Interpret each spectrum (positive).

MsmsSpectrum(spectrum_id="S1", precursor_mz=385.1974, charge="1+", MZ=[70.0656, 72.0811, 84.0810, 85.0650, 86.0966, 110.0715, 116.0709, 129.1026, 156.0770, 173.0925, 191.1185, 215.1394, 237.1238, 238.1271, 293.1863, 339.1920, 340.1954, 385.1975], height=[13.4, 2.8, 5.1, 4.0, 4.2, 3.4, 2.1, 1.2, 5.4, 3.5, 8.2, 9.3, 21.9, 2.0, 1.7, 27.0, 4.8, 100.0], ann=["C4H8N+", "C4H10N+", "C5H10N+", "C5H9O+", "C5H12N+", "", "C5H10NO2+", "C6H13N2O+", "", "C7H13N2O3+", "C11H15N2O+", "C10H19N2O3+", "C12H17N2O3+", "", "C16H25N2O3+ (C2H4O4 lost)", "C17H27N2O5+ (CH2O2 lost)", "", "precursor"])
Call: Formula only (level 4): C18H28N2O7, [M+H]+.

MsmsSpectrum(spectrum_id="S2", precursor_mz=315.1193, charge="1+", MZ=[70.0655, 162.0791, 175.0871, 191.0821, 219.0768, 237.0874, 239.1030, 265.0823, 266.0858, 269.1136, 285.1085, 315.1191], height=[6.2, 5.7, 5.6, 6.2, 11.4, 4.1, 12.8, 100.0, 14.7, 4.8, 9.8, 15.6], ann=["C4H8N+", "", "C10H11N2O+", "C10H11N2O2+", "C11H11N2O3+ (C2H8O4 lost)", "C11H13N2O4+ (C2H6O3 lost)", "C11H15N2O4+ (C2H4O3 lost)", "C12H13N2O5+ (CH6O2 lost)", "", "C12H17N2O5+ (CH2O2 lost)", "C12H17N2O6+ (CH2O lost)", "precursor"])
Call: Likely formula C13H18N2O7 ([M+H]+, ion C13H19N2O7+). (p = 0.98).
Ranked candidates for C13H18N2O7 [M+H]+: COC1=C(NC(CO)C(=O)O)C=C(CO)CC1=NCC(=O)O (in silico) (0.11) | none of these (0.89)

MsmsSpectrum(spectrum_id="S3", precursor_mz=337.1015, charge="1+", MZ=[70.0655, 72.0812, 84.0446, 84.0810, 86.0967, 116.0708, 120.0812, 122.0716, 127.0507, 128.0710, 129.1027, 130.0868, 136.0763, 145.0612, 157.0611, 165.0551, 166.0866, 173.0562, 181.0863, 182.0818, 192.1136, 193.0978, 193.1174, 195.1135, 221.1290, 239.1030, 249.0850, 337.1012], height=[12.1, 33.5, 3.2, 24.4, 15.6, 7.9, 51.8, 6.3, 25.0, 3.9, 18.2, 4.6, 14.0, 6.0, 4.6, 4.0, 40.0, 4.6, 2.9, 13.6, 19.2, 2.2, 8.6, 4.2, 7.1, 3.4, 25.8, 100.0], ann=["C4H8N+", "C4H10N+", "C4H6NO+", "C5H10N+", "C5H12N+", "C5H10NO2+", "C8H10N+", "", "C5H7N2O2+", "C6H10NO2+", "C6H13N2O+", "C6H12NO2+", "C8H10NO+", "C5H9N2O3+", "C6H9N2O3+", "C9H9O3+", "C9H12NO2+", "C6H9N2O4+", "C10H13O3+", "C9H12NO3+", "", "C10H13N2O2+", "", "C10H15N2O2+", "", "C11H15N2O4+ (C2H3NaO3 lost)", "C10H14N2NaO4+ (C3H4O3 lost)", "precursor"])
Call: Likely formula C13H18N2O7 ([M+Na]+, ion C13H18N2NaO7+). This ion alone may not settle the call. (p = 0.92).

MsmsSpectrum(spectrum_id="S4", precursor_mz=250.1083, charge="1+", MZ=[55.0548, 84.0810, 86.0967, 95.0494, 101.0600, 132.0813, 134.0969, 138.0531, 148.1126, 150.0553, 152.0710, 154.0843, 155.0707, 158.0968, 176.1075, 177.1108, 178.0868, 179.0901, 193.1343, 204.1025, 205.1059, 222.1130, 250.1078], height=[14.3, 6.2, 14.2, 8.0, 22.7, 5.9, 47.0, 16.0, 4.1, 7.4, 13.0, 9.8, 6.9, 21.9, 85.2, 9.9, 29.0, 7.2, 8.4, 100.0, 15.1, 10.5, 30.7], ann=["C4H7+", "C5H10N+", "C5H12N+", "C6H7O+", "C5H9O2+", "C9H10N+", "C9H12N+", "", "C10H14N+", "C8H8NO2+", "C8H10NO2+ (C5H6O2 lost)", "", "C8H11O3+ (C5H5NO lost)", "C11H12N+ (C2H4O4 lost)", "C11H14NO+ (C2H2O3 lost)", "", "C10H12NO2+ (C3H4O2 lost)", "", "", "C12H14NO2+ (CH2O2 lost)", "", "C12H16NO3+ (CO lost)", "precursor"])
Call: Composition C13H16NO4+; not identified further. (p = 0.98).

MsmsSpectrum(spectrum_id="S5", precursor_mz=174.1130, charge="1+", MZ=[69.0703, 95.0857, 97.0650, 114.0917, 138.0919, 139.0759, 146.0605, 156.1022, 157.1055, 174.1129], height=[6.9, 6.9, 5.0, 18.6, 5.6, 4.9, 6.0, 100.0, 9.7, 6.6], ann=["C5H9+", "C7H11+ (CH5NO3 lost)", "C6H9O+ (C2H7NO2 lost)", "C6H12NO+ (C2H4O2 lost)", "C8H12NO+ (2 H2O lost)", "C8H11O2+ (H2O + NH3 lost)", "", "C8H14NO2+ (H2O lost)", "", "precursor"])
Call: Likely formula C8H15NO3 ([M+H]+, ion C8H16NO3+). (p = 0.78).
Ranked candidates for C8H15NO3 [M+H]+: 8-amino-3-oxooctanoic acid, NCCCCCC(=O)CC(=O)O (0.10) | none of these (0.90)

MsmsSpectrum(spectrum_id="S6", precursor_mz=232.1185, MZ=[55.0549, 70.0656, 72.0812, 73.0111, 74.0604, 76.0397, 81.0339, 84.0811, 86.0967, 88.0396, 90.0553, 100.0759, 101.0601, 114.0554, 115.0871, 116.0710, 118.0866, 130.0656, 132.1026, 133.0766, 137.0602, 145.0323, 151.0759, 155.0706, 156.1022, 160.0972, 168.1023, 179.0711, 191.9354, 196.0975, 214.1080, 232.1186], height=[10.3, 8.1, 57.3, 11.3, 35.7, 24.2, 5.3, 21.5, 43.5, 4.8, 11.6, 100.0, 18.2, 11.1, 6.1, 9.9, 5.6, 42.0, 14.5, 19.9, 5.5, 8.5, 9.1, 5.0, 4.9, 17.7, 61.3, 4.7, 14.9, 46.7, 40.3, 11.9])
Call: Unassigned.

MsmsSpectrum(spectrum_id="S7", precursor_mz=244.1184, charge="1+", MZ=[55.0548, 70.0656, 72.0812, 84.0446, 84.0810, 85.0650, 86.0967, 98.0603, 100.0759, 101.0600, 112.0760, 113.9641, 114.0666, 116.0710, 120.0812, 121.0652, 126.0554, 130.0868, 138.0919, 144.0660, 144.1023, 154.0867, 166.0867, 168.1023, 180.1024, 184.0975, 186.1131, 198.1132, 199.1085, 199.1168, 200.1289, 202.1082, 226.1077, 227.1113, 227.1395, 244.1184], height=[8.1, 10.8, 8.0, 5.3, 11.4, 4.1, 19.6, 9.4, 18.6, 25.0, 7.5, 6.4, 9.7, 2.9, 3.5, 8.2, 9.2, 14.5, 5.9, 6.7, 3.3, 2.9, 6.3, 3.2, 20.6, 23.0, 8.3, 50.8, 10.1, 3.6, 3.6, 5.3, 47.0, 3.6, 3.6, 100.0], ann=["C4H7+", "C4H8N+", "C4H10N+", "C4H6NO+", "C5H10N+", "C5H9O+", "C5H12N+", "C5H8NO+", "C5H10NO+", "C5H9O2+", "C6H10NO+", "", "", "", "C8H10N+", "C8H9O+", "C6H8NO2+", "C6H12NO2+", "C8H12NO+", "C6H10NO3+", "C7H14NO2+", "C8H12NO2+ (C3H6O3 lost)", "C9H12NO2+ (C2H6O3 lost)", "C9H14NO2+ (C2H4O3 lost)", "C10H14NO2+ (CH2O2 + H2O lost)", "C9H14NO3+ (C2H4O2 lost)", "C9H16NO3+ (C2H2O2 lost)", "C10H16NO3+ (CH2O2 lost)", "", "", "C10H18NO3+ (CO2 lost)", "C9H16NO4+ (C2H2O lost)", "C11H16NO4+ (H2O lost)", "", "", "precursor"])
Call: Composition C11H18NO5+; not identified further. (p = 0.99).

MsmsSpectrum(spectrum_id="S8", precursor_mz=268.1663, charge="1+", MZ=[70.0655, 72.0812, 84.0810, 86.0967, 95.0605, 101.0600, 110.0716, 112.0872, 113.9640, 114.0917, 120.0812, 122.0716, 125.0713, 129.1027, 136.0764, 142.0868, 152.0710, 164.1074, 166.0866, 176.0712, 176.1076, 192.1026, 204.1026, 208.0692, 209.1290, 210.1326, 222.1126, 224.1761, 226.1554, 227.0666, 236.0920, 250.1076, 250.1557, 251.1393, 255.0615, 268.1662], height=[16.7, 5.3, 18.5, 11.0, 76.4, 7.6, 4.4, 31.2, 13.0, 8.1, 8.0, 3.7, 4.5, 4.7, 3.8, 13.0, 4.7, 4.1, 6.1, 4.1, 13.5, 5.7, 12.9, 9.3, 61.6, 7.0, 8.0, 3.9, 22.7, 5.9, 3.3, 5.6, 13.7, 14.3, 15.6, 100.0], ann=["C4H8N+", "C4H10N+", "C5H10N+", "C5H12N+", "C5H7N2+", "C5H9O2+", "C5H8N3+", "C5H10N3+", "", "", "C8H10N+", "C6H8N3+", "C6H9N2O+", "C6H13N2O+", "C8H10NO+", "C7H12NO2+", "C8H10NO2+", "C10H14NO+", "C9H12NO2+", "C10H10NO2+ (C3H12N2O lost)", "C11H14NO+ (C2H8N2O2 lost)", "C11H14NO2+ (C2H8N2O lost)", "C12H14NO2+ (CH8N2O lost)", "", "C11H17N2O2+ (C2H5NO lost)", "", "C12H16NO3+ (CH6N2 lost)", "C12H22N3O+ (CO2 lost)", "C11H20N3O2+ (C2H2O lost)", "", "", "", "C13H20N3O2+ (H2O lost)", "C13H19N2O3+ (NH3 lost)", "", "precursor"])
Call: Likely formula C13H21N3O3 ([M+H]+, ion C13H22N3O3+). (p = 0.80).
Ranked candidates for C13H21N3O3 [M+H]+: O=C(O)CCCCCCC(=O)NCCc1cnc[nH]1 (in silico) (0.12) | His-C7:0, CCCCCCC(=O)NC(Cc1ncc[nH]1)C(=O)O (0.05) | 2-(heptanoylamino)-3-(1H-imidazol-5-yl)propanoic acid, CCCCCCC(=O)NC(Cc1cnc[nH]1)C(=O)O (in silico) (0.04) | none of these (0.79)

MsmsSpectrum(spectrum_id="S9", precursor_mz=255.0978, charge="1+", MZ=[68.0499, 70.0655, 72.0812, 84.0810, 86.0967, 110.0716, 112.0760, 116.0710, 120.0812, 126.0554, 140.0348, 140.0712, 147.0921, 148.0761, 156.0771, 164.0709, 165.0743, 165.1027, 180.0661, 183.1134, 191.0821, 192.0662, 192.0855, 209.0927, 210.1131, 211.1083, 237.0871, 255.0977], height=[6.0, 48.4, 4.2, 7.1, 9.0, 6.3, 23.4, 42.5, 60.7, 9.6, 4.8, 12.9, 42.2, 27.8, 4.1, 88.5, 7.7, 10.3, 12.1, 12.5, 100.0, 8.4, 10.7, 18.9, 9.4, 8.7, 7.4, 32.8], ann=["C4H6N+", "C4H8N+", "C4H10N+", "C5H10N+", "C5H12N+", "", "C6H10NO+", "C5H10NO2+", "C8H10N+", "C6H8NO2+", "C6H6NO3+", "C7H10NO2+", "C9H11N2+", "C9H10NO+", "", "C9H10NO2+ (C2H5NO3 lost)", "", "C9H13N2O+ (C2H2O4 lost)", "C9H10NO3+ (C2H5NO2 lost)", "C9H15N2O2+ (C2O3 lost)", "C10H11N2O2+ (CH2O2 + H2O lost)", "C10H10NO3+ (CH5NO2 lost)", "", "C10H13N2O3+ (CH2O2 lost)", "", "C10H15N2O3+ (CO2 lost)", "C11H13N2O4+ (H2O lost)", "precursor"])
Call: Composition C11H15N2O5+; not identified further. Likely class: Carboxylic acids and derivatives. (p = 0.99).

MsmsSpectrum(spectrum_id="S10", precursor_mz=184.0975, charge="1+", MZ=[70.0656, 113.9641, 117.9800, 124.0762, 138.0919, 139.0952, 155.1183, 166.0867, 167.0820, 167.0900, 184.0974], height=[4.1, 8.6, 4.3, 6.3, 100.0, 10.4, 6.4, 33.9, 5.4, 4.8, 6.0], ann=["C4H8N+", "", "", "C7H10NO+ (C2H4O2 lost)", "C8H12NO+ (CH2O2 lost)", "", "", "C9H12NO2+ (H2O lost)", "", "", "precursor"])
Call: Composition C9H14NO3+; not identified further. (p = 0.99).

MsmsSpectrum(spectrum_id="S11", precursor_mz=301.1764, charge="1+", MZ=[70.0656, 72.0812, 84.0810, 86.0967, 101.0600, 105.0702, 114.0666, 116.0710, 129.1027, 130.0868, 141.1028, 142.0867, 143.0900, 158.1179, 199.1813, 202.0871, 229.1551, 237.1602, 241.1550, 255.1708, 256.1742, 266.0663, 285.1239, 301.1763], height=[21.6, 8.9, 9.7, 33.6, 3.0, 6.4, 2.5, 8.1, 4.5, 2.5, 4.7, 61.6, 4.9, 7.5, 5.9, 6.5, 6.9, 5.1, 5.9, 27.7, 3.2, 6.3, 13.3, 100.0], ann=["C4H8N+", "C4H10N+", "C5H10N+", "C5H12N+", "C5H9O2+", "C8H9+", "", "C5H10NO2+", "C6H13N2O+", "C6H12NO2+", "C7H13N2O+", "C7H12NO2+", "", "C8H16NO2+", "C11H23N2O+", "C12H12NO2+ (C2H13NO3 lost)", "C11H21N2O3+ (C3H4O2 lost)", "C13H21N2O2+ (CH2O2 + H2O lost)", "C12H21N2O3+ (C2H4O2 lost)", "C13H23N2O3+ (CH2O2 lost)", "", "", "", "precursor"])
Call: Likely formula C14H24N2O5 ([M+H]+, ion C14H25N2O5+). Likely class: Carboxylic acids and derivatives. (p = 0.72).

MsmsSpectrum(spectrum_id="S12", precursor_mz=256.0820, charge="1+", MZ=[70.0655, 84.0811, 85.0286, 86.0967, 100.0760, 101.0600, 106.0654, 107.0496, 112.0760, 114.1282, 116.0711, 126.0553, 134.0605, 138.0555, 140.0711, 151.0870, 152.0710, 164.0708, 165.0549, 168.1024, 177.0552, 180.0659, 181.0694, 191.0826, 192.0662, 195.0660, 198.0768, 210.0768, 210.1134, 212.0382, 220.1082, 238.0715, 238.1078, 238.1192, 240.1232, 256.0820], height=[32.5, 11.0, 7.7, 10.7, 14.0, 12.2, 9.4, 12.6, 41.2, 14.0, 7.2, 28.0, 17.3, 9.3, 21.8, 7.0, 39.6, 14.6, 4.5, 13.1, 21.2, 100.0, 8.9, 8.4, 14.8, 24.1, 32.8, 28.5, 9.5, 9.6, 8.7, 21.2, 10.5, 4.9, 24.2, 12.7], ann=["C4H8N+", "C5H10N+", "C4H5O2+", "", "C5H10NO+", "C5H9O2+", "C7H8N+", "C7H7O+", "C6H10NO+", "", "C5H10NO2+", "C6H8NO2+", "C8H8NO+", "C7H8NO2+", "C7H10NO2+", "", "C8H10NO2+", "C9H10NO2+ (C2H4O4 lost)", "C9H9O3+ (C2H5NO3 lost)", "C9H14NO2+ (C2O4 lost)", "C10H9O3+ (CH5NO3 lost)", "C9H10NO3+ (C2H4O3 lost)", "", "", "C10H10NO3+ (CH2O2 + H2O lost)", "C10H11O4+ (CH3NO2 lost)", "C9H12NO4+ (C2H2O2 lost)", "C10H12NO4+ (CH2O2 lost)", "", "", "", "C11H12NO5+ (H2O lost)", "", "", "", "precursor"])
Call: Likely formula C11H13NO6 ([M+H]+, ion C11H14NO6+). (p = 0.98).

MsmsSpectrum(spectrum_id="S13", precursor_mz=249.1239, charge="1+", MZ=[55.0548, 70.0655, 86.0966, 101.0600, 120.0812, 131.0609, 137.0602, 138.0531, 144.0812, 155.0706, 158.0968, 168.0811, 172.0760, 173.0811, 176.1077, 178.0868, 188.0711, 202.0871, 204.1026, 207.9462, 214.0868, 231.1133, 232.0973, 232.1166, 233.0844, 233.1020, 249.1237], height=[5.0, 5.6, 18.2, 10.0, 4.2, 6.8, 31.3, 6.6, 8.2, 12.1, 19.3, 4.6, 12.6, 7.3, 4.4, 18.5, 4.0, 4.7, 8.7, 7.0, 14.6, 100.0, 32.1, 15.6, 18.1, 4.5, 85.4], ann=["C4H7+", "C4H8N+", "C5H12N+", "C5H9O2+", "C8H10N+", "C8H7N2+", "C8H9O2+", "", "C10H10N+", "C8H11O3+ (C5H6N2 lost)", "C11H12N+ (C2H5NO3 lost)", "C12H10N+ (CH7NO3 lost)", "C11H10NO+ (C2H7NO2 lost)", "", "C11H14NO+ (C2H3NO2 lost)", "C10H12NO2+ (C3H5NO lost)", "C11H10NO2+ (C2H7NO lost)", "C12H12NO2+ (CH5NO lost)", "C12H14NO2+ (CH3NO lost)", "", "C13H12NO2+ (H2O + NH3 lost)", "C13H15N2O2+ (H2O lost)", "C13H14NO3+ (NH3 lost)", "", "", "", "precursor"])
Call: Composition C13H17N2O3+; not identified further. (p = 0.97).

MsmsSpectrum(spectrum_id="S14", precursor_mz=209.1291, charge="1+", MZ=[55.0548, 62.0606, 69.0703, 70.0655, 96.0446, 101.0600, 107.0494, 109.0764, 135.0921, 140.0348, 141.1027, 147.0921, 149.0601, 154.0615, 162.0552, 163.0756, 164.0709, 164.1074, 187.9173, 191.1185, 192.1026, 193.0979, 209.1291], height=[2.2, 2.4, 2.0, 1.5, 23.2, 2.1, 2.2, 6.9, 1.0, 2.3, 1.3, 9.3, 4.0, 1.1, 1.1, 1.4, 1.3, 1.4, 4.3, 3.3, 3.3, 1.4, 100.0], ann=["C4H7+", "C2H8NO+", "C5H9+", "C4H8N+", "C5H6NO+", "C5H9O2+", "C7H7O+", "C6H9N2+", "C8H11N2+ (C3H6O2 lost)", "", "C7H13N2O+ (C4H4O lost)", "C9H11N2+ (C2H6O2 lost)", "C9H9O2+ (C2H8N2 lost)", "", "", "C10H11O2+ (CH6N2 lost)", "C9H10NO2+ (C2H7N lost)", "C10H14NO+ (CH3NO lost)", "", "C11H15N2O+ (H2O lost)", "C11H14NO2+ (NH3 lost)", "C10H13N2O2+ (CH4 lost)", "precursor"])
Call: Composition C11H17N2O2+; not identified further. (p = 0.92).

MsmsSpectrum(spectrum_id="S15", precursor_mz=336.1564, charge="1+", MZ=[70.0656, 72.0812, 84.0810, 86.0967, 120.0812, 222.1218, 230.1292, 246.1241, 258.1242, 259.1277, 272.1399, 276.1348, 277.1384, 282.1243, 300.1349, 318.1455, 336.1573], height=[5.8, 4.7, 10.6, 7.1, 6.8, 9.6, 4.2, 19.3, 41.8, 5.5, 6.5, 100.0, 16.9, 4.5, 20.3, 26.6, 20.6], ann=["C4H8N+", "C4H10N+", "C5H10N+", "C5H12N+", "C8H10N+", "", "C13H16N3O+", "C13H16N3O2+ (C3H6O3 lost)", "C14H16N3O2+ (C2H6O3 lost)", "", "C15H18N3O2+ (CH2O2 + H2O lost)", "C14H18N3O3+ (C2H4O2 lost)", "", "C16H16N3O2+ (3 H2O lost)", "C16H18N3O3+ (2 H2O lost)", "C16H20N3O4+ (H2O lost)", "precursor"])
Call: Likely formula C16H21N3O5 ([M+H]+, ion C16H22N3O5+). (p = 0.93).

MsmsSpectrum(spectrum_id="S16", precursor_mz=300.0872, charge="1+", MZ=[212.1076, 238.0867, 239.0902, 256.0975, 282.0765, 283.0801, 300.0870], height=[25.8, 100.0, 17.6, 11.5, 95.6, 20.5, 16.3], ann=["C14H14NO+ (C2O4 lost)", "C15H12NO2+ (CH2O3 lost)", "", "C15H14NO3+ (CO2 lost)", "C16H12NO4+ (H2O lost)", "", "precursor"])
Call: Likely formula C16H13NO5 ([M+H]+, ion C16H14NO5+). (p = 0.91).

MsmsSpectrum(spectrum_id="S17", precursor_mz=148.0797, charge="1+", MZ=[75.0267, 84.0447, 100.0759, 102.0552, 130.0504, 130.9669], height=[100.0, 66.4, 61.9, 21.9, 19.9, 4.8], ann=["C3H7S+ (C3H7NO lost)", "C4H6NO+ (C2H8S lost)", "C5H10NO+ (CH4S lost)", "", "", ""])
Call: Likely formula C6H13NOS ([M+H]+, ion C6H14NOS+). Likely class: Carboximidic acids and derivatives. (p = 0.97).
Ranked candidates for C6H13NOS [M+H]+: N-(2-methylsulfanylethyl)propanamide, CCC(=O)NCCSC (in silico) (0.22) | none of these (0.78)

MsmsSpectrum(spectrum_id="S18", precursor_mz=222.1494, charge="1+", MZ=[55.0548, 83.0494, 86.0966, 100.0759, 101.0600, 107.0494, 113.9640, 118.0866, 122.0968, 123.1001, 126.0554, 136.0763, 137.9647, 141.9591, 155.9751, 156.9829, 159.9694, 165.0551, 177.9569, 178.0869, 182.0819, 200.9732, 207.0770, 207.1134, 222.1493], height=[10.2, 2.7, 2.3, 2.8, 25.9, 27.7, 7.8, 30.7, 47.0, 3.6, 9.4, 15.3, 5.5, 8.8, 8.5, 3.1, 2.3, 6.3, 4.8, 5.1, 3.5, 7.9, 2.7, 5.2, 100.0], ann=["C4H7+", "C5H7O+", "C5H12N+", "C5H10NO+", "C5H9O2+", "C7H7O+", "", "C5H12NO2+", "C8H12N+", "", "C6H8NO2+ (C7H12 lost)", "C8H10NO+ (C5H10O lost)", "", "", "", "", "", "", "", "C10H12NO2+ (C3H8 lost)", "", "", "", "", "precursor"])
Call: Composition C13H20NO2+; not identified further. (p = 0.97).
